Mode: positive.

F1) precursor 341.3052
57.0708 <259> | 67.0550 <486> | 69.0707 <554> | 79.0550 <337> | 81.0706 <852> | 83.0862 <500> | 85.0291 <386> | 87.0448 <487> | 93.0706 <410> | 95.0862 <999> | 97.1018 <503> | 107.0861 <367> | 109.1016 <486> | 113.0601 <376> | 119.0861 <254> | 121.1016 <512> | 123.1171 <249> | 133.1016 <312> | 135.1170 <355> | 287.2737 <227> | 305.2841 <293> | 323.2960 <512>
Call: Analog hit: FA 22:1 | [M+H]+ | delta +1.9793 | +O -CH2. That gives C21H40O3 ([M+H]+). Treat the relationship as a lead only. RT = 357 s.
Peak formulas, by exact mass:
  57.0708: C4H9+
  67.0550: C5H7+
  69.0707: C5H9+
  79.0550: C6H7+
  81.0706: C6H9+
  83.0862: C6H11+
  85.0291: C4H5O2+
  87.0448: C4H7O2+
  93.0706: C7H9+
  95.0862: C7H11+
  97.1018: C7H13+
  107.0861: C8H11+
  109.1016: C8H13+
  113.0601: C6H9O2+
  121.1016: C9H13+
  123.1171: C9H15+
  135.1170: C10H15+
  305.2841: C21H37O+ (2 H2O lost)
  323.2960: C21H39O2+ (H2O lost)

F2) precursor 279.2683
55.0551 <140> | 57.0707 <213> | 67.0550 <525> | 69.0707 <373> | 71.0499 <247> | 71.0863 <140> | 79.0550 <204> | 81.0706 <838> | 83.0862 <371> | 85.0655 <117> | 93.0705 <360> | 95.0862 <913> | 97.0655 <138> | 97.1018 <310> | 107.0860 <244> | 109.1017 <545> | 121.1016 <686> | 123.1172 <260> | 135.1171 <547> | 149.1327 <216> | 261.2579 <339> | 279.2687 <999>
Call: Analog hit: FA 18:1 | [M+H-H2O]+ | delta +14.0157 | +CH2. That gives C19H35O+. Most simply one more CH2 (methylated form or homolog), position undetermined. RT = 349 s.
Peak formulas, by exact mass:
  55.0551: C4H7+
  57.0707: C4H9+
  67.0550: C5H7+
  69.0707: C5H9+
  71.0499: C4H7O+
  71.0863: C5H11+
  79.0550: C6H7+
  81.0706: C6H9+
  83.0862: C6H11+
  85.0655: C5H9O+
  93.0705: C7H9+
  95.0862: C7H11+
  97.0655: C6H9O+
  97.1018: C7H13+
  107.0860: C8H11+
  109.1017: C8H13+
  121.1016: C9H13+
  123.1172: C9H15+
  135.1171: C10H15+
  149.1327: C11H17+
  261.2579: C19H33+ (H2O lost)
  279.2687: precursor

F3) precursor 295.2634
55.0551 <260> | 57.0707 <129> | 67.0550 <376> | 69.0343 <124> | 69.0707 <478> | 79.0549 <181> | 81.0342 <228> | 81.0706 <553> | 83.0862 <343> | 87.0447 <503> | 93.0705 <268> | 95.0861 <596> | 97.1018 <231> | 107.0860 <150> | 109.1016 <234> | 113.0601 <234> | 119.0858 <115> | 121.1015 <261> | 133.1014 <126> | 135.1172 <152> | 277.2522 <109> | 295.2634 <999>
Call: Ion formula C19H35O2+; adduct and structure open. Confidence 0.99. RT = 354 s.
Peak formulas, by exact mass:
  55.0551: C4H7+
  57.0707: C4H9+
  67.0550: C5H7+
  69.0343: C4H5O+
  69.0707: C5H9+
  79.0549: C6H7+
  81.0342: C5H5O+
  81.0706: C6H9+
  83.0862: C6H11+
  87.0447: C4H7O2+
  93.0705: C7H9+
  95.0861: C7H11+
  97.1018: C7H13+
  107.0860: C8H11+
  109.1016: C8H13+
  113.0601: C6H9O2+
  119.0858: C9H11+
  121.1015: C9H13+
  133.1014: C10H13+
  135.1172: C10H15+
  295.2634: precursor

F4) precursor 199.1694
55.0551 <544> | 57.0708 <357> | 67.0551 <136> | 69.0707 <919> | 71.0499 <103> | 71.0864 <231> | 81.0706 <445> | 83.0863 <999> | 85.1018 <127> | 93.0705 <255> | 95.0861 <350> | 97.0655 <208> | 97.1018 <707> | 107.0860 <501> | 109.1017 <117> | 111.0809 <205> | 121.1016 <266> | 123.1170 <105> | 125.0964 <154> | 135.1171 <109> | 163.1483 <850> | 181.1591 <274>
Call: Ion formula C12H23O2+; adduct and structure open. Confidence 1.00. RT = 350 s.
Possible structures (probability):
  5-Dodecanolide, CCCCCCCC1CCCC(=O)O1 as [M+H]+ 0.30
  3-hydroxylauric acid, CCCCCCCCCC(O)CC(=O)O as [M+H-H2O]+ 0.03
  something else 0.67
Peak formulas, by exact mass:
  55.0551: C4H7+
  57.0708: C4H9+
  67.0551: C5H7+
  69.0707: C5H9+
  71.0499: C4H7O+
  71.0864: C5H11+
  81.0706: C6H9+
  83.0863: C6H11+
  85.1018: C6H13+
  93.0705: C7H9+
  95.0861: C7H11+
  97.0655: C6H9O+
  97.1018: C7H13+
  107.0860: C8H11+ (C4H12O2 lost)
  109.1017: C8H13+ (C4H10O2 lost)
  111.0809: C7H11O+ (C5H12O lost)
  121.1016: C9H13+ (C3H10O2 lost)
  123.1170: C9H15+ (C3H8O2 lost)
  125.0964: C8H13O+ (C4H10O lost)
  135.1171: C10H15+ (C2H8O2 lost)
  163.1483: C12H19+ (2 H2O lost)
  181.1591: C12H21O+ (H2O lost)

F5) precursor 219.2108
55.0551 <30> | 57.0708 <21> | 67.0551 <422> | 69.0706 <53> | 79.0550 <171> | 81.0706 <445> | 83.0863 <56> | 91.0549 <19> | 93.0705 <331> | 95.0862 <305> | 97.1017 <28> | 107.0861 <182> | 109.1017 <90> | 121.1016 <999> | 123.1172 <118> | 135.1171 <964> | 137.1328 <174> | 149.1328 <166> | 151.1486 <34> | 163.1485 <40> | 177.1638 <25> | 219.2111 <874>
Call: Ion formula C16H27+; adduct and structure open. Confidence 1.00. RT = 351 s.
Peak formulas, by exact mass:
  67.0551: C5H7+
  69.0706: C5H9+
  79.0550: C6H7+
  81.0706: C6H9+
  83.0863: C6H11+
  93.0705: C7H9+
  95.0862: C7H11+
  107.0861: C8H11+
  109.1017: C8H13+
  121.1016: C9H13+ (C7H14 lost)
  123.1172: C9H15+ (C7H12 lost)
  135.1171: C10H15+ (C6H12 lost)
  137.1328: C10H17+ (C6H10 lost)
  149.1328: C11H17+ (C5H10 lost)
  163.1485: C12H19+ (C4H8 lost)
  219.2111: precursor

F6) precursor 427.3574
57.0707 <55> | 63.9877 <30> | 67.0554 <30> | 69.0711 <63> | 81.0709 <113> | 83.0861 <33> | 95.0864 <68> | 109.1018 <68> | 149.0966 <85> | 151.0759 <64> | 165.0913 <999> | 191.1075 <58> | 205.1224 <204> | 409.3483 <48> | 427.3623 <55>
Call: Ion formula C29H47O2+; adduct and structure open. Class: Prenol lipids. Confidence 1.00. RT = 352 s.
Peak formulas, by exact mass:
  57.0707: C4H9+
  81.0709: C6H9+
  95.0864: C7H11+
  109.1018: C8H13+
  149.0966: C10H13O+
  151.0759: C9H11O2+
  165.0913: C10H13O2+
  191.1075: C12H15O2+
  205.1224: C13H17O2+
  409.3483: C29H45O+ (H2O lost)
  427.3623: precursor

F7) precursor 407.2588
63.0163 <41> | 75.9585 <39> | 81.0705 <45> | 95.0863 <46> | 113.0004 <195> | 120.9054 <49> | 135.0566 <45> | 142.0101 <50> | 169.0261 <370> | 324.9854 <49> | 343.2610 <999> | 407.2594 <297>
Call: No confident match or formula. RT = 355 s

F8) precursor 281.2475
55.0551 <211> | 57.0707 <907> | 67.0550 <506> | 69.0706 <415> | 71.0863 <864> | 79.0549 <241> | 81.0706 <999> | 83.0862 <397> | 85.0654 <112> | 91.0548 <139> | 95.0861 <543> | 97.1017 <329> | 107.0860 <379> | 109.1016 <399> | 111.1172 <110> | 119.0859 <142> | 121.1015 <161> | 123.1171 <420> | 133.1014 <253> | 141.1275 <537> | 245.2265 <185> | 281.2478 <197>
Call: Ion formula C18H33O2+; adduct and structure open. Class: Fatty Acyls. Confidence 1.00. RT = 355 s.
Peak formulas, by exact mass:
  55.0551: C4H7+
  57.0707: C4H9+
  67.0550: C5H7+
  69.0706: C5H9+
  71.0863: C5H11+
  79.0549: C6H7+
  81.0706: C6H9+
  83.0862: C6H11+
  85.0654: C5H9O+
  91.0548: C7H7+
  95.0861: C7H11+
  97.1017: C7H13+
  107.0860: C8H11+
  109.1016: C8H13+
  111.1172: C8H15+
  119.0859: C9H11+
  121.1015: C9H13+
  123.1171: C9H15+
  133.1014: C10H13+
  141.1275: C9H17O+
  245.2265: C18H29+ (2 H2O lost)
  281.2478: precursor

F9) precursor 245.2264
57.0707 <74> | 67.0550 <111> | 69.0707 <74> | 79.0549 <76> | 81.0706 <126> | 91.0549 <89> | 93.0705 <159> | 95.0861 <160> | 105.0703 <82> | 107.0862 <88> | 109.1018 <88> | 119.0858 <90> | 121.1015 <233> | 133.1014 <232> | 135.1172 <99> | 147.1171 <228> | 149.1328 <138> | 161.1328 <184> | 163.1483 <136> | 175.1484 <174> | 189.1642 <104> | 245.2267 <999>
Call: Ion formula C18H29+; adduct and structure open. Confidence 1.00. RT = 352 s.
Peak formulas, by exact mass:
  57.0707: C4H9+
  67.0550: C5H7+
  69.0707: C5H9+
  79.0549: C6H7+
  81.0706: C6H9+
  91.0549: C7H7+
  93.0705: C7H9+
  95.0861: C7H11+
  105.0703: C8H9+
  107.0862: C8H11+
  109.1018: C8H13+
  119.0858: C9H11+
  121.1015: C9H13+
  133.1014: C10H13+
  135.1172: C10H15+
  147.1171: C11H15+ (C7H14 lost)
  149.1328: C11H17+ (C7H12 lost)
  161.1328: C12H17+ (C6H12 lost)
  163.1483: C12H19+ (C6H10 lost)
  175.1484: C13H19+ (C5H10 lost)
  189.1642: C14H21+ (C4H8 lost)
  245.2267: precursor

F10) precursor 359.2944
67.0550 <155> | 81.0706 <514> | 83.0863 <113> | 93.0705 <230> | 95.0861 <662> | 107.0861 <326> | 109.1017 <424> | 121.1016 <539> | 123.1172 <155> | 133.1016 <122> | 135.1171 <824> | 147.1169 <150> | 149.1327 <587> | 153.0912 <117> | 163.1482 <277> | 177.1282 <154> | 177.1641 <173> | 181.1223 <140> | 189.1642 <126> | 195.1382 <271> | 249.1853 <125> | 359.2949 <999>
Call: Neutral formula C24H40O3 ([M+H-H2O]+); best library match Lithocholic acid, SMILES CC(CCC(=O)O)C1CCC2C3CCC4CC(O)CCC4(C)C3CCC12C. RT = 348 s.
Peak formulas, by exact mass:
  67.0550: C5H7+
  81.0706: C6H9+
  83.0863: C6H11+
  93.0705: C7H9+
  95.0861: C7H11+
  107.0861: C8H11+
  109.1017: C8H13+
  121.1016: C9H13+
  123.1172: C9H15+
  133.1016: C10H13+
  135.1171: C10H15+
  147.1169: C11H15+
  149.1327: C11H17+
  153.0912: C9H13O2+
  163.1482: C12H19+
  177.1282: C12H17O+
  177.1641: C13H21+
  181.1223: C11H17O2+
  189.1642: C14H21+
  195.1382: C12H19O2+
  249.1853: C16H25O2+
  359.2949: precursor

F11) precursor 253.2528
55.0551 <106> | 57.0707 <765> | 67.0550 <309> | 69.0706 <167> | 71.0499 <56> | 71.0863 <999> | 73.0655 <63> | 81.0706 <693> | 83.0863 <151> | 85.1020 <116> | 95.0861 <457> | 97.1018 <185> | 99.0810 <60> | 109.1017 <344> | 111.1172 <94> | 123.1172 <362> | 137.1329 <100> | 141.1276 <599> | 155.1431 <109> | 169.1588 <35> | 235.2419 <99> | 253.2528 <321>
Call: Ion formula C17H33O+; adduct and structure open. Confidence 1.00. RT = 357 s.
Peak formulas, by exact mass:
  55.0551: C4H7+
  57.0707: C4H9+
  67.0550: C5H7+
  69.0706: C5H9+
  71.0499: C4H7O+
  71.0863: C5H11+
  73.0655: C4H9O+
  81.0706: C6H9+
  83.0863: C6H11+
  85.1020: C6H13+
  95.0861: C7H11+
  97.1018: C7H13+
  99.0810: C6H11O+
  109.1017: C8H13+
  111.1172: C8H15+
  123.1172: C9H15+
  137.1329: C10H17+
  141.1276: C9H17O+
  155.1431: C10H19O+ (C7H14 lost)
  235.2419: C17H31+ (H2O lost)
  253.2528: precursor

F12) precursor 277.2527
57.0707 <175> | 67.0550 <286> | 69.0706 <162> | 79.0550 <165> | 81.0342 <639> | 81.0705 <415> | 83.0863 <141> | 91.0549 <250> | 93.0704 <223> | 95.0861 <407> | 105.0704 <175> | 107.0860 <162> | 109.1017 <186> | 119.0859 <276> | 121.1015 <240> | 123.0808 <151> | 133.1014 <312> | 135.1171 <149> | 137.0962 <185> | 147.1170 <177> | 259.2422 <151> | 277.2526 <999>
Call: Ion formula C19H33O+; adduct and structure open. Confidence 0.99. RT = 352 s.
Peak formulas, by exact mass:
  57.0707: C4H9+
  67.0550: C5H7+
  69.0706: C5H9+
  79.0550: C6H7+
  81.0342: C5H5O+
  81.0705: C6H9+
  83.0863: C6H11+
  91.0549: C7H7+
  93.0704: C7H9+
  95.0861: C7H11+
  105.0704: C8H9+
  107.0860: C8H11+
  109.1017: C8H13+
  119.0859: C9H11+
  121.1015: C9H13+
  123.0808: C8H11O+
  133.1014: C10H13+
  135.1171: C10H15+
  137.0962: C9H13O+
  147.1170: C11H15+
  259.2422: C19H31+ (H2O lost)
  277.2526: precursor

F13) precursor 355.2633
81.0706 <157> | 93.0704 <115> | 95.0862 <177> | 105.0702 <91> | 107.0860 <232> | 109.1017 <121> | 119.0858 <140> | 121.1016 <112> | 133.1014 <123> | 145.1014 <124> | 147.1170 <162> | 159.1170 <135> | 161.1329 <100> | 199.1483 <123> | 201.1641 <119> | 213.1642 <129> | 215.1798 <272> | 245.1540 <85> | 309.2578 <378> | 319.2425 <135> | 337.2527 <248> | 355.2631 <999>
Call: Ion formula C24H35O2+; adduct and structure open. Class: Steroids and steroid derivatives. Confidence 1.00. RT = 353 s.
Peak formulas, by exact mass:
  81.0706: C6H9+
  93.0704: C7H9+
  95.0862: C7H11+
  105.0702: C8H9+
  107.0860: C8H11+
  109.1017: C8H13+
  119.0858: C9H11+
  121.1016: C9H13+
  133.1014: C10H13+
  145.1014: C11H13+
  147.1170: C11H15+
  159.1170: C12H15+
  161.1329: C12H17+
  199.1483: C15H19+
  201.1641: C15H21+
  213.1642: C16H21+
  215.1798: C16H23+
  245.1540: C16H21O2+
  309.2578: C23H33+ (CH2O2 lost)
  319.2425: C24H31+ (2 H2O lost)
  337.2527: C24H33O+ (H2O lost)
  355.2631: precursor

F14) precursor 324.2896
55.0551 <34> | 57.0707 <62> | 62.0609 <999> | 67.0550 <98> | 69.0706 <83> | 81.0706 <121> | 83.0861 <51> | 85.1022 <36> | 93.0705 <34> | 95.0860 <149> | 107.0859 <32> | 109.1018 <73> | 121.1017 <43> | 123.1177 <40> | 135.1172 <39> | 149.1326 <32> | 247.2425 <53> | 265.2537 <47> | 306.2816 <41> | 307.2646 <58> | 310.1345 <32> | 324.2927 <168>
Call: [M+H]+ of NAE 18:2, C20H37NO2. Confidence 0.96. RT = 350 s.
Peak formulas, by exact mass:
  57.0707: C4H9+
  62.0609: C2H8NO+
  67.0550: C5H7+
  69.0706: C5H9+
  81.0706: C6H9+
  83.0861: C6H11+
  95.0860: C7H11+
  109.1018: C8H13+
  121.1017: C9H13+
  123.1177: C9H15+
  247.2425: C18H31+ (C2H7NO2 lost)
  265.2537: C18H33O+ (C2H5NO lost)
  307.2646: C20H35O2+ (NH3 lost)
  324.2927: precursor

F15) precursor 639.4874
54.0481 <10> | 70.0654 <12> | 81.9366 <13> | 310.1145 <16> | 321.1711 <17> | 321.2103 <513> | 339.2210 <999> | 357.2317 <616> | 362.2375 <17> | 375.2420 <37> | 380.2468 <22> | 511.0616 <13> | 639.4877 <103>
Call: No annotation. RT = 348 s

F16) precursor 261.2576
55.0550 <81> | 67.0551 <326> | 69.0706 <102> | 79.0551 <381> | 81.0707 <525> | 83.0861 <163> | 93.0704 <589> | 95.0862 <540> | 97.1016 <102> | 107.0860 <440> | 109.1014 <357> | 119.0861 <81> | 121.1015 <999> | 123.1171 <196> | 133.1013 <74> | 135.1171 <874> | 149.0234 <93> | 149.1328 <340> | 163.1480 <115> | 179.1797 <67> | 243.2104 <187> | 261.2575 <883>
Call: Ion formula C19H33+; adduct and structure open. Confidence 1.00. RT = 346 s.
Peak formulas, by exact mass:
  55.0550: C4H7+
  67.0551: C5H7+
  69.0706: C5H9+
  79.0551: C6H7+
  81.0707: C6H9+
  83.0861: C6H11+
  93.0704: C7H9+
  95.0862: C7H11+
  97.1016: C7H13+
  107.0860: C8H11+
  109.1014: C8H13+
  119.0861: C9H11+
  121.1015: C9H13+
  123.1171: C9H15+
  133.1013: C10H13+
  135.1171: C10H15+
  149.1328: C11H17+
  163.1480: C12H19+ (C7H14 lost)
  179.1797: C13H23+ (C6H10 lost)
  261.2575: precursor

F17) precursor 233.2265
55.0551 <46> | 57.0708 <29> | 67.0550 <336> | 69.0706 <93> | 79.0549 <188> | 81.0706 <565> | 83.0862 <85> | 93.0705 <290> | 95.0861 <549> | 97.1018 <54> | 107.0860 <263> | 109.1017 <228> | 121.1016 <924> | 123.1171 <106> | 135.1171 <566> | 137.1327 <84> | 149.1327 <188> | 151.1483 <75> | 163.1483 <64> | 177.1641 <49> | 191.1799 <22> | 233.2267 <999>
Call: Ion formula C17H29+; adduct and structure open. Confidence 1.00. RT = 348 s.
Peak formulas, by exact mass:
  55.0551: C4H7+
  67.0550: C5H7+
  69.0706: C5H9+
  79.0549: C6H7+
  81.0706: C6H9+
  83.0862: C6H11+
  93.0705: C7H9+
  95.0861: C7H11+
  97.1018: C7H13+
  107.0860: C8H11+
  109.1017: C8H13+
  121.1016: C9H13+
  123.1171: C9H15+
  135.1171: C10H15+ (C7H14 lost)
  137.1327: C10H17+ (C7H12 lost)
  149.1327: C11H17+ (C6H12 lost)
  151.1483: C11H19+ (C6H10 lost)
  163.1483: C12H19+ (C5H10 lost)
  177.1641: C13H21+ (C4H8 lost)
  233.2267: precursor

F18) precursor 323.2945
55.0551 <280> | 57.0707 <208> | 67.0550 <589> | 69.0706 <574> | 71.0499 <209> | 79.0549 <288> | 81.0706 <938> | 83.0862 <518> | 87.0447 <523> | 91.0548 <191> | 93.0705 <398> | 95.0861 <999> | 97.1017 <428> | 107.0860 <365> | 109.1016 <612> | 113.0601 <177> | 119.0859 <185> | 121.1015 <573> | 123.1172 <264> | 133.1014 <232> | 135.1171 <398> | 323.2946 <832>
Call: Ion formula C21H39O2+; adduct and structure open. Class: Fatty Acyls. Confidence 1.00. RT = 356 s.
Peak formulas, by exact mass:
  55.0551: C4H7+
  57.0707: C4H9+
  67.0550: C5H7+
  69.0706: C5H9+
  71.0499: C4H7O+
  79.0549: C6H7+
  81.0706: C6H9+
  83.0862: C6H11+
  87.0447: C4H7O2+
  91.0548: C7H7+
  93.0705: C7H9+
  95.0861: C7H11+
  97.1017: C7H13+
  107.0860: C8H11+
  109.1016: C8H13+
  113.0601: C6H9O2+
  119.0859: C9H11+
  121.1015: C9H13+
  123.1172: C9H15+
  133.1014: C10H13+
  135.1171: C10H15+
  323.2946: precursor

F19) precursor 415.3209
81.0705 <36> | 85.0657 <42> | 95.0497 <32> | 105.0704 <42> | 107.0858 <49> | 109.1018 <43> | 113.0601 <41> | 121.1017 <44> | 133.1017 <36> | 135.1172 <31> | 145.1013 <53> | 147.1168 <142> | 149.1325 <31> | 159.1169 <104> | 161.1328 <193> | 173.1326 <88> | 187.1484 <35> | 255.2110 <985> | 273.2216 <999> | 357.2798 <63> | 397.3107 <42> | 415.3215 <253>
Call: Ion formula C27H43O3+; adduct and structure open. Confidence 1.00. RT = 346 s.
Peak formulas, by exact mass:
  85.0657: C5H9O+
  105.0704: C8H9+
  107.0858: C8H11+
  109.1018: C8H13+
  113.0601: C6H9O2+
  121.1017: C9H13+
  145.1013: C11H13+
  147.1168: C11H15+
  159.1169: C12H15+
  161.1328: C12H17+
  173.1326: C13H17+
  255.2110: C19H27+
  273.2216: C19H29O+
  357.2798: C24H37O2+ (C3H6O lost)
  397.3107: C27H41O2+ (H2O lost)
  415.3215: precursor

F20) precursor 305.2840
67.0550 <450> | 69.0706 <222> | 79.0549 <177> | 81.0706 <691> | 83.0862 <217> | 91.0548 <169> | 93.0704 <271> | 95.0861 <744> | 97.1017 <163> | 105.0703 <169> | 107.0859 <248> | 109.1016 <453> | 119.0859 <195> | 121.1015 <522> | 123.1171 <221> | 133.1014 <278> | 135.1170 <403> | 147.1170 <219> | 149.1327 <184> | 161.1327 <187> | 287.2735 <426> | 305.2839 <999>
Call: Ion formula C21H37O+; adduct and structure open. Confidence 1.00. RT = 357 s.
Peak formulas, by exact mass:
  67.0550: C5H7+
  69.0706: C5H9+
  79.0549: C6H7+
  81.0706: C6H9+
  83.0862: C6H11+
  91.0548: C7H7+
  93.0704: C7H9+
  95.0861: C7H11+
  97.1017: C7H13+
  105.0703: C8H9+
  107.0859: C8H11+
  109.1016: C8H13+
  119.0859: C9H11+
  121.1015: C9H13+
  123.1171: C9H15+
  133.1014: C10H13+
  135.1170: C10H15+
  147.1170: C11H15+
  149.1327: C11H17+
  161.1327: C12H17+
  287.2735: C21H35+ (H2O lost)
  305.2839: precursor

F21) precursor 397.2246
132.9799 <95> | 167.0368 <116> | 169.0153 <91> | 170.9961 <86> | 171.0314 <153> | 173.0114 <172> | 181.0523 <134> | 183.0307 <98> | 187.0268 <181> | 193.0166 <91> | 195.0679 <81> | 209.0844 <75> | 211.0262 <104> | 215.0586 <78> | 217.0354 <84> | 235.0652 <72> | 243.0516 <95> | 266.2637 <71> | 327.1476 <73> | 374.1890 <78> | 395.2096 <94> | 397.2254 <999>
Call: Not annotated. RT = 357 s

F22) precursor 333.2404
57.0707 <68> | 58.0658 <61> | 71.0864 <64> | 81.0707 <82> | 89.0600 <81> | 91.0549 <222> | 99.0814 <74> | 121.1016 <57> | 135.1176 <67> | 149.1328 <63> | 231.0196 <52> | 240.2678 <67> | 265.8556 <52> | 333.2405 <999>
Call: Ion formula C19H34NaO3+; adduct and structure open. Another ion of the same compound would help confirm this. Confidence 0.98. RT = 355 s.
Peak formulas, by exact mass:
  57.0707: C4H9+
  71.0864: C5H11+
  81.0707: C6H9+
  91.0549: C7H7+
  99.0814: C6H11O+
  121.1016: C9H13+
  135.1176: C10H15+
  149.1328: C11H17+
  333.2405: precursor

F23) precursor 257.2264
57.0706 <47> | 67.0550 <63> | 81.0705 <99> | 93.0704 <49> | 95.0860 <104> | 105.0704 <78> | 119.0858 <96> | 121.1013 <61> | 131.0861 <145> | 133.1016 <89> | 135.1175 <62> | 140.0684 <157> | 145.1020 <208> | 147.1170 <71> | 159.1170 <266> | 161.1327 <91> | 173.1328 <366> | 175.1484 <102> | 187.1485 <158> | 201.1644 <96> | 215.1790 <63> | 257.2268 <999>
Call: Ion formula C19H29+; adduct and structure open. Confidence 0.99. RT = 351 s.
Peak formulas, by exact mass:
  57.0706: C4H9+
  67.0550: C5H7+
  81.0705: C6H9+
  93.0704: C7H9+
  95.0860: C7H11+
  105.0704: C8H9+
  119.0858: C9H11+
  121.1013: C9H13+
  131.0861: C10H11+
  133.1016: C10H13+
  135.1175: C10H15+
  145.1020: C11H13+
  147.1170: C11H15+
  159.1170: C12H15+ (C7H14 lost)
  161.1327: C12H17+ (C7H12 lost)
  173.1328: C13H17+ (C6H12 lost)
  175.1484: C13H19+ (C6H10 lost)
  187.1485: C14H19+ (C5H10 lost)
  201.1644: C15H21+ (C4H8 lost)
  257.2268: precursor

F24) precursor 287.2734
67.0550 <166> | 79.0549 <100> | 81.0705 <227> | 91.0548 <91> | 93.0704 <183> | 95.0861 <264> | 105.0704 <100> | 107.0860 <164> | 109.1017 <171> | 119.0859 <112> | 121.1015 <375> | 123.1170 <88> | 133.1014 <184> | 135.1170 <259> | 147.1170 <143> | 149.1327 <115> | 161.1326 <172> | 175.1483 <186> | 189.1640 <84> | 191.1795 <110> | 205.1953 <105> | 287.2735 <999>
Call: Ion formula C21H35+; adduct and structure open. Confidence 0.99. RT = 357 s.
Peak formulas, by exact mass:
  67.0550: C5H7+
  79.0549: C6H7+
  81.0705: C6H9+
  91.0548: C7H7+
  93.0704: C7H9+
  95.0861: C7H11+
  105.0704: C8H9+
  107.0860: C8H11+
  109.1017: C8H13+
  119.0859: C9H11+
  121.1015: C9H13+
  123.1170: C9H15+
  133.1014: C10H13+
  135.1170: C10H15+
  147.1170: C11H15+
  149.1327: C11H17+
  161.1326: C12H17+
  175.1483: C13H19+
  189.1640: C14H21+ (C7H14 lost)
  191.1795: C14H23+ (C7H12 lost)
  205.1953: C15H25+ (C6H10 lost)
  287.2735: precursor

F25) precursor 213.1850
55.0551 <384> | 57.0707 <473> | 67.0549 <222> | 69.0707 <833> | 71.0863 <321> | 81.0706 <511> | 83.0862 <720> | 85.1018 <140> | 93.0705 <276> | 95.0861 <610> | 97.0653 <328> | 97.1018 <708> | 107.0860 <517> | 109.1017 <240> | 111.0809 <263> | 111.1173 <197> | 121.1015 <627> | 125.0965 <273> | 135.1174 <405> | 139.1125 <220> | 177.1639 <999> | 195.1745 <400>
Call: Ion formula C13H25O2+; adduct and structure open. Confidence 1.00. RT = 349 s.
Possible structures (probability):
  13-Hydroxytridecanoic acid, O=C(O)CCCCCCCCCCCCO as [M+H-H2O]+ 0.04
  delta-Tridecalactone, CCCCCCCCC1CCCC(=O)O1 as [M+H]+ 0.04
  8-hydroxytridecanoic acid, CCCCCC(O)CCCCCCC(=O)O as [M+H-H2O]+ 0.03
  something else 0.89
Peak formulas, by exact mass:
  55.0551: C4H7+
  57.0707: C4H9+
  67.0549: C5H7+
  69.0707: C5H9+
  71.0863: C5H11+
  81.0706: C6H9+
  83.0862: C6H11+
  85.1018: C6H13+
  93.0705: C7H9+
  95.0861: C7H11+
  97.0653: C6H9O+
  97.1018: C7H13+
  107.0860: C8H11+
  109.1017: C8H13+
  111.0809: C7H11O+
  111.1173: C8H15+
  125.0965: C8H13O+ (C5H12O lost)
  135.1174: C10H15+ (C3H10O2 lost)
  139.1125: C9H15O+ (C4H10O lost)
  177.1639: C13H21+ (2 H2O lost)
  195.1745: C13H23O+ (H2O lost)

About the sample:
Species: Homo sapiens
MS platform: Q Exactive
Sample: material: feces; extract: methanol-water (1:1); treatment: anti-inflammatory diet; clinical group: rheumatoid arthritis; method: C18 reverse phase, ESI positive, Q Exactive; time: visit T3
Project: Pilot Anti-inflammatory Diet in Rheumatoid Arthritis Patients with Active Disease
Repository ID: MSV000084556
